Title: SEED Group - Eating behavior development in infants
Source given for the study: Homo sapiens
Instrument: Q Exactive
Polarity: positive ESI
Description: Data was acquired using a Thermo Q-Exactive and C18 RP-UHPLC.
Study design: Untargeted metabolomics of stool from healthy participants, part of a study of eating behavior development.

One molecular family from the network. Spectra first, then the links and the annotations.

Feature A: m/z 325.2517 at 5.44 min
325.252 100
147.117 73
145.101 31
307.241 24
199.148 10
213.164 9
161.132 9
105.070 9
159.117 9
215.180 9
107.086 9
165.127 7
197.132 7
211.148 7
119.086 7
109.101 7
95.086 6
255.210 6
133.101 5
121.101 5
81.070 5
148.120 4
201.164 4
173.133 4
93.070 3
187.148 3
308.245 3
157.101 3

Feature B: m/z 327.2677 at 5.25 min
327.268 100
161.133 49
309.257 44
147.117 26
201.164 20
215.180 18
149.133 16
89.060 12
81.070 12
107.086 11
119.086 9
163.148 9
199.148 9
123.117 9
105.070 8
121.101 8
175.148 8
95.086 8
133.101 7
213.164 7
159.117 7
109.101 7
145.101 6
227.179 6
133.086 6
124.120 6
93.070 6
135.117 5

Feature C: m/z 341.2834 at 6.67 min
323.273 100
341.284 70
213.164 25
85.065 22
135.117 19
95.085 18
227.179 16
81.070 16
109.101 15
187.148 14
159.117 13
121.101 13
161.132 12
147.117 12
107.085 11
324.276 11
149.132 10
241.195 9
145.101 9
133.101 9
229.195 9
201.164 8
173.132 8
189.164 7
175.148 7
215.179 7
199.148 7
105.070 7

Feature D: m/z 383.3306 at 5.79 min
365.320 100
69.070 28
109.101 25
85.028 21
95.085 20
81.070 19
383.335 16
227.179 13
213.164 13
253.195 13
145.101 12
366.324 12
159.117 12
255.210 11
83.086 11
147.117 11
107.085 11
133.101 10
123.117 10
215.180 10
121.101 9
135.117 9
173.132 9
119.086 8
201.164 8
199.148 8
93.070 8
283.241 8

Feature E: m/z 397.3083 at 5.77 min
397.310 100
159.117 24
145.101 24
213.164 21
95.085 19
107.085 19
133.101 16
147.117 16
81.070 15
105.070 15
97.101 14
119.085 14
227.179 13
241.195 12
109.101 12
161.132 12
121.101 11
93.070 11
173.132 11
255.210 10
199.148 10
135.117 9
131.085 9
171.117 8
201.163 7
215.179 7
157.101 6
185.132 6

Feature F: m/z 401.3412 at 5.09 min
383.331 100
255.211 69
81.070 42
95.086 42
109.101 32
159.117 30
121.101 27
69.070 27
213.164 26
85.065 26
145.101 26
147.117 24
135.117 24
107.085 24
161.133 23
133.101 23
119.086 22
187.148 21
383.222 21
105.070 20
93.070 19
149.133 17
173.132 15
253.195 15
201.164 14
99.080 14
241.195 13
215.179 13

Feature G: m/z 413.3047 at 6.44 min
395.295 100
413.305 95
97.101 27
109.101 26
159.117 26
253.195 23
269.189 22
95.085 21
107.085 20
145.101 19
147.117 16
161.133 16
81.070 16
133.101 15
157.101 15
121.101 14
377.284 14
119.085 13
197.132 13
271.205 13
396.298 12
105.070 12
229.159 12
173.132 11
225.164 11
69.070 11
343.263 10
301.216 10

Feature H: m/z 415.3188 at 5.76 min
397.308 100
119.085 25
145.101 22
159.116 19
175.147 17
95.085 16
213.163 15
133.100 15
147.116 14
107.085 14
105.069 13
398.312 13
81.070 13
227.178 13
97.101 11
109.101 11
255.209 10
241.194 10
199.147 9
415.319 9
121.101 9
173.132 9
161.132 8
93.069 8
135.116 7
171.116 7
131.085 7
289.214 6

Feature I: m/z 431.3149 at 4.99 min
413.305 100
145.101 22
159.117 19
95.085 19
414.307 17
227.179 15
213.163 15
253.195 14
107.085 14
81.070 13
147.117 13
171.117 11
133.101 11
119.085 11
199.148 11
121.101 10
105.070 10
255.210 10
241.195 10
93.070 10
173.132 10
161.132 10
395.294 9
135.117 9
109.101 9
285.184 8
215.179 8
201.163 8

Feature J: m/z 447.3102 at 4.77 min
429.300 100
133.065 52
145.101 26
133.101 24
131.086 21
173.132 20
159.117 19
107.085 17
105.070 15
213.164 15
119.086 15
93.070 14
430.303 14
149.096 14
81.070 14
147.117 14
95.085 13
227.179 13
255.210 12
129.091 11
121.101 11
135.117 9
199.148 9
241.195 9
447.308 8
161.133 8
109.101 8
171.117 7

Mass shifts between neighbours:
I = H +O (15.996)
H = E +H2O (18.010)
H = D +O2 (31.988)
H = G +H2 (2.014)
H = C +C3H6O2 (74.035)
H = F +O -H2 (13.978)
J = H +O2 (31.991)
H = B +C4H8O2 (88.051)
H = A +C4H10O2 (90.067)

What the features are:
H: Level 2: trihydroxycholestanoic acid | C27H46O5 | [M+H-2H2O]+ | CC(CCCC(C)C1CCC2C3C(O)CC4CC(O)CCC4(C)C3CC(O)C12C)C(=O)O
I: The ion is C27H43O4+. Class: Steroids and steroid derivatives.
E: The ion is C27H41O2+. Class: Steroids and steroid derivatives. Possibly an in-source product of H.
D: The ion is C27H43O+. Class: Steroids and steroid derivatives.
G: The ion is C27H41O3+. Class: Steroids and steroid derivatives.
C: The ion is C24H37O+. Class: Steroids and steroid derivatives.
F: The ion is C27H45O2+. Class: Steroids and steroid derivatives.
J: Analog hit: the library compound | CC(CCCC(CO)C(=O)O)C1CCC2C3C(O)CC4CC(O)CCC4(C)C3CC(O)C12C | [M+H-2H2O]+ | delta +15.9949 | +O. (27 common, 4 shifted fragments) Ion formula C27H43O5+. Treat the relationship as a lead only.
B: The ion is C23H35O+. Class: Steroids and steroid derivatives.
A: The ion is C23H33O+.
